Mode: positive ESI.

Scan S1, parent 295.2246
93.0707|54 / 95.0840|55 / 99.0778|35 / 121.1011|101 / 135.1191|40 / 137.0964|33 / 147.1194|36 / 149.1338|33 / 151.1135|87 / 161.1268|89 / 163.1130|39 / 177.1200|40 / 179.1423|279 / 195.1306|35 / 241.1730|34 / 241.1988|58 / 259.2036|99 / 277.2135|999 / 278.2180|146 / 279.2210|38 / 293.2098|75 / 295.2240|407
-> Likely formula C18H30O3 ([M+H]+, ion C18H31O3+). Class: Fatty Acyls. Eluted at 6.1 min.
Peak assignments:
295.2240 C18H31O3+ precursor
277.2135 C18H29O2+ (loss of H2O)
259.2036 C18H27O+ (loss of 2 H2O)
179.1423 C12H19O+ (loss of C6H12O2)
151.1135 C10H15O+ (loss of C8H16O2)
121.1011 C9H13+ (loss of C9H18O3)
95.0840 C7H11+
93.0707 C7H9+

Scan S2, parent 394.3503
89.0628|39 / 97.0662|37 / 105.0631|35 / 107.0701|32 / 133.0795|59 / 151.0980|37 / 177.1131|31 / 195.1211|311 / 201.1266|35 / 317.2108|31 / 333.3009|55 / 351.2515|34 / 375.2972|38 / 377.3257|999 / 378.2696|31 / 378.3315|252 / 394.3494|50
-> Likely formula C21H44O5 ([M+NH4]+, ion C21H48NO5+). Eluted at 6.8 min.
Possible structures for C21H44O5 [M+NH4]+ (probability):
2-[2-[2-(2-tridecoxyethoxy)ethoxy]ethoxy]ethanol, CCCCCCCCCCCCCOCCOCCOCCOCCO (0.24)
2-[2-[2-[2-(11-methyldodecoxy)ethoxy]ethoxy]ethoxy]ethanol, CC(C)CCCCCCCCCCOCCOCCOCCOCCO (0.10)
CCCCCCCCCC(C)CCOCCOCCOCCOCCO (in silico) (0.03)
not listed (0.63)
Peak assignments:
394.3494 C21H48NO5+ precursor
377.3257 C21H45O5+ (loss of NH3)
333.3009 C19H41O4+ (loss of C2H7NO)
195.1211 C8H19O5+ (loss of C13H29N)

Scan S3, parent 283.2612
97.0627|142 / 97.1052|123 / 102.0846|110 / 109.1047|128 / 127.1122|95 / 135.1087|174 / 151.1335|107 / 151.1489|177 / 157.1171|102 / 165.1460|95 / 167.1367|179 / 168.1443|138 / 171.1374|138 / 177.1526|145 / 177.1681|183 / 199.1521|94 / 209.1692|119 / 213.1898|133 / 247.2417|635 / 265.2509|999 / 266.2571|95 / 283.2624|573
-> The ion is C18H35O2+. Eluted at 7.8 min.
Possible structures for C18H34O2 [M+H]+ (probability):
5-tetradecyloxolan-2-one, CCCCCCCCCCCCCCC1CCC(=O)O1 (0.23)
not listed (0.77)
Peak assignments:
283.2624 C18H35O2+ precursor
265.2509 C18H33O+ (loss of H2O)
247.2417 C18H31+ (loss of 2 H2O)
171.1374 C10H19O2+ (loss of C8H16)
151.1489 C11H19+ (loss of C7H16O2)
127.1122 C8H15O+ (loss of C10H20O)

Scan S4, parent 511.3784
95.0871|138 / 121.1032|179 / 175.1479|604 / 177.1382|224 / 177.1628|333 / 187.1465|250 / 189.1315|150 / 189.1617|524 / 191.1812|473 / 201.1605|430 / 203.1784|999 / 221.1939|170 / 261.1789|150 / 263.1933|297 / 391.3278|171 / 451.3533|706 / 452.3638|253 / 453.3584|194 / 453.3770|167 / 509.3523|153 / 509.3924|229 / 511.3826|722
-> The ion is C33H51O4+. Class: Prenol lipids. Eluted at 8.0 min.
Peak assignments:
511.3826 C33H51O4+ precursor
453.3770 C31H49O2+ (loss of C2H2O2)
451.3533 C31H47O2+ (loss of C2H4O2)
203.1784 C15H23+
191.1812 C14H23+
189.1617 C14H21+
187.1465 C14H19+
177.1628 C13H21+
175.1479 C13H19+
95.0871 C7H11+

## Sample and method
Source given for the study: environmental samples
Instrument: maXis
Sample metadata: treatment: cadaver decomposition; method: reverse phase C18, positive ESI, maXis II; material: soil swab near human cadaver; setting: semi-arid steppe facility
Data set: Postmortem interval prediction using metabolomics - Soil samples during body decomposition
